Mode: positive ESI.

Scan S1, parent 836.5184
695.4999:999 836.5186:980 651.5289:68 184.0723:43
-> Level 3: PE 44:12 | C49H74NO8P | [M+H]+. Elutes at 5.8 min.

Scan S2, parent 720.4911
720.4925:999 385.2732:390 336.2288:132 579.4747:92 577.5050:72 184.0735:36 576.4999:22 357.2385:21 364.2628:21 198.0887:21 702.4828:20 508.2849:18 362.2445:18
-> The ion is C41H71NO7P+. Likely class: Glycerophospholipids. Elutes at 6.0 min.
Fragment ions: 184.0735 = C5H15NO4P+; 198.0887 = C6H17NO4P+; 336.2288 = C16H35NO4P+; 357.2385 = C16H38O6P+; 362.2445 = C18H37NO4P+; 508.2849 = C27H43NO6P+; 576.4999 = C36H66NO4+; 702.4828 = C41H69NO6P+; 720.4925 = C41H71NO7P+ (precursor)

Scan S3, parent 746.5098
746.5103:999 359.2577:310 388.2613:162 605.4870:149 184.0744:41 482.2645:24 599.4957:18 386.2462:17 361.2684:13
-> The ion is C43H73NO7P+. Elutes at 6.0 min.
Fragment ions: 184.0744 = C5H15NO4P+; 359.2577 = C23H35O3+; 388.2613 = C20H39NO4P+; 482.2645 = C25H41NO6P+; 746.5103 = C43H73NO7P+ (precursor)

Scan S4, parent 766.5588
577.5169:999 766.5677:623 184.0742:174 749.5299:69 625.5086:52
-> Level 3: PG 34:1 | C40H77O10P | [M+NH4]+. Sum composition; the individual chains are not resolved. Elutes at 6.0 min.
Fragment ions: 577.5169 = C37H69O4+; 749.5299 = C40H78O10P+; 766.5677 = C40H81NO10P+ (precursor)

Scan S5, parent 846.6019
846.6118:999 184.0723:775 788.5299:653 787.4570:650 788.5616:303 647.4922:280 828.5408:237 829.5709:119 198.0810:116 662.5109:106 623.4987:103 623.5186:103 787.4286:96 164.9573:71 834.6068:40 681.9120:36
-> Level 4: C49H85NO8P+. Elutes at 6.0 min.
Fragment ions: 184.0723 = C9H12O4+•; 623.5186 = C38H72O4P+; 788.5616 = C46H79NO7P+; 829.5709 = C49H82O8P+

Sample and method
Source: Mus musculus
Method: positive ion mode
Genotype: db/m control
Health: control
Material: Kidney
Title: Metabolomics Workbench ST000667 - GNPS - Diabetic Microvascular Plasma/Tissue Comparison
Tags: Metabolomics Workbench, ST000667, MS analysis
